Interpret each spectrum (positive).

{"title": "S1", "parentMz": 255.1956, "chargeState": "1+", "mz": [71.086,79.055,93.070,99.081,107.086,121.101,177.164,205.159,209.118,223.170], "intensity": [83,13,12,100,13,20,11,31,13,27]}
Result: Ion formula C15H27O3+; adduct and structure open. RT = 307 s.
Annotated peaks: 71.086 C5H11+; 79.055 C6H7+; 93.070 C7H9+; 99.081 C6H11O+; 107.086 C8H11+; 121.101 C9H13+; 177.164 C13H21+; 205.159 C14H21O+; 223.170 C14H23O2+

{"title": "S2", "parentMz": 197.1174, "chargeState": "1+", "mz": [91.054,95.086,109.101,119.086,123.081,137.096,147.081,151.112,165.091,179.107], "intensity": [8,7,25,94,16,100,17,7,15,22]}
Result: Ion formula C11H17O3+; adduct and structure open. RT = 294 s.
Annotated peaks: 91.054 C7H7+; 95.086 C7H11+; 109.101 C8H13+; 119.086 C9H11+; 123.081 C8H11O+; 137.096 C9H13O+; 147.081 C10H11O+; 151.112 C10H15O+; 165.091 C10H13O2+; 179.107 C11H15O2+

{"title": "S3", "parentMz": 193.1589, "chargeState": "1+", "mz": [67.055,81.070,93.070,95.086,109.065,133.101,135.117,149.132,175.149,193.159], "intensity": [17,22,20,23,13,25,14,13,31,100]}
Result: Ion formula C13H21O+; adduct and structure open. RT = 312 s.
Annotated peaks: 67.055 C5H7+; 81.070 C6H9+; 93.070 C7H9+; 95.086 C7H11+; 109.065 C7H9O+; 133.101 C10H13+; 135.117 C10H15+; 149.132 C11H17+; 175.149 C13H19+; 193.159 C13H21O+ (precursor)

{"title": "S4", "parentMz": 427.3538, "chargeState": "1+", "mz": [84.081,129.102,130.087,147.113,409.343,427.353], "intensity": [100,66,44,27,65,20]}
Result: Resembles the [M+H]+ spectrum of 3-hydroxytetradecanoyl lysine (CCCCCCCCCCCC(O)CC(=O)NC(CCCCN)C(=O)O, m/z 373.3061); the precursor differs by +C4H6. Formula C24H46N2O4, [M+H]+. RT = 297 s.
Annotated peaks: 84.081 C5H10N+; 129.102 C6H13N2O+; 130.087 C6H12NO2+; 147.113 C6H15N2O2+; 409.343 C24H45N2O3+; 427.353 C24H47N2O4+ (precursor)

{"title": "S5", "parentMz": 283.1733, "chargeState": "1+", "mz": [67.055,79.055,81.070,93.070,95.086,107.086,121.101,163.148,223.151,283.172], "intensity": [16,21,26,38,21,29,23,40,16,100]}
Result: Ion formula C16H27O2S+; adduct and structure open. This ion alone may not settle the call. RT = 297 s.
Annotated peaks: 67.055 C5H7+; 79.055 C6H7+; 81.070 C6H9+; 93.070 C7H9+; 95.086 C7H11+; 107.086 C8H11+; 121.101 C9H13+; 163.148 C12H19+; 223.151 C14H23S+; 283.172 C16H27O2S+ (precursor)

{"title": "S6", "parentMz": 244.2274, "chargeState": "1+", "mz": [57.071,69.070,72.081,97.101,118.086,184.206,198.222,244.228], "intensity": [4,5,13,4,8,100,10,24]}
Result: C14H30NO2+; most likely C14H29NO2 as [M+H]+. No structure assigned. RT = 298 s.
Annotated peaks: 57.071 C4H9+; 69.070 C5H9+; 72.081 C4H10N+; 97.101 C7H13+; 118.086 C5H12NO2+; 184.206 C12H26N+; 198.222 C13H28N+; 244.228 C14H30NO2+ (precursor)

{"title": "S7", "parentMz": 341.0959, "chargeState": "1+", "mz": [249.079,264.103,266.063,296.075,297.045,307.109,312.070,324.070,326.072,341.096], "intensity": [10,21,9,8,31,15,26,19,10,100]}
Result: C18H17N2O3S+; most likely C18H16N2O3S as [M+H]+. No structure assigned. RT = 299 s.
Annotated peaks: 249.079 C16H11NO2+•; 264.103 C17H14NO2+; 266.063 C16H12NOS+; 296.075 C17H14NO2S+; 297.045 C16H11NO3S+•; 307.109 C18H15N2O3+; 312.070 C17H14NO3S+; 324.070 C18H14NO3S+; 326.072 C17H14N2O3S+•; 341.096 C18H17N2O3S+ (precursor)

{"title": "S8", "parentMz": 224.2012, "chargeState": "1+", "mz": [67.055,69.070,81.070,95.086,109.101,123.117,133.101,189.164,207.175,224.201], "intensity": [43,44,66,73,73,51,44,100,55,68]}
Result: Ion formula C14H26NO+; adduct and structure open. RT = 301 s.
Annotated peaks: 67.055 C5H7+; 69.070 C5H9+; 81.070 C6H9+; 95.086 C7H11+; 109.101 C8H13+; 123.117 C9H15+; 189.164 C14H21+; 207.175 C14H23O+; 224.201 C14H26NO+ (precursor)

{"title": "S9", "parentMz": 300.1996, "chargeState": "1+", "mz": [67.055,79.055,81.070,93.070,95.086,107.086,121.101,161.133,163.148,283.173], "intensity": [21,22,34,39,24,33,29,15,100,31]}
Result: Ion formula C16H30NO2S+; adduct and structure open. RT = 296 s.
Annotated peaks: 67.055 C5H7+; 79.055 C6H7+; 81.070 C6H9+; 93.070 C7H9+; 95.086 C7H11+; 107.086 C8H11+; 121.101 C9H13+; 161.133 C12H17+; 163.148 C12H19+; 283.173 C16H27O2S+

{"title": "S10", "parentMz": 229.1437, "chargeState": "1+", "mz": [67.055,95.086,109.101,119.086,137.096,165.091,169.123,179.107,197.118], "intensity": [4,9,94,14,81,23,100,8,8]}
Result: C12H21O4+; most likely C12H20O4 as [M+H]+. No structure assigned. RT = 293 s.
Annotated peaks: 67.055 C5H7+; 95.086 C7H11+; 109.101 C8H13+; 119.086 C9H11+; 137.096 C9H13O+; 165.091 C10H13O2+; 169.123 C10H17O2+; 179.107 C11H15O2+; 197.118 C11H17O3+

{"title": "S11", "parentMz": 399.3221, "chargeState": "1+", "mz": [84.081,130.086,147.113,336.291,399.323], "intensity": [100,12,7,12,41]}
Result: C22H43N2O4+; most likely C22H42N2O4 as [M+H]+. No structure assigned. Class: Carboxylic acids and derivatives. RT = 308 s.
Annotated peaks: 84.081 C5H10N+; 130.086 C6H12NO2+; 147.113 C6H15N2O2+; 336.291 C21H38NO2+; 399.323 C22H43N2O4+ (precursor)

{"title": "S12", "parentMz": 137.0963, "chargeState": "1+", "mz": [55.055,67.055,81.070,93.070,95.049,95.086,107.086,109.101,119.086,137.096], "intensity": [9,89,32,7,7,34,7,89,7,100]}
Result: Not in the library, but it fragments like FA 9:2 offset by -18.0106 = -H2O. Ion formula C9H13O+. Probably water lost: an anhydro form, or an in-source dehydration ion of the same compound; the site is not known. The formula is firmer than the structure. Co-elutes with S10, which gives this ion as a fragment: possibly formed in the source. RT = 294 s.
Annotated peaks: 55.055 C4H7+; 67.055 C5H7+; 81.070 C6H9+; 93.070 C7H9+; 95.049 C6H7O+; 95.086 C7H11+; 107.086 C8H11+; 109.101 C8H13+; 119.086 C9H11+; 137.096 C9H13O+ (precursor)

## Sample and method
Species named by the depositors: Bacteria
MS platform: Q Exactive
Preparation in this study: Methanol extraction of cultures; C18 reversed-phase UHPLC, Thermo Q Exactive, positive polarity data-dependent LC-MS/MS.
This injection: strain: JB182; treatment: iron added
Data set: Cheese culture extracts 20190516
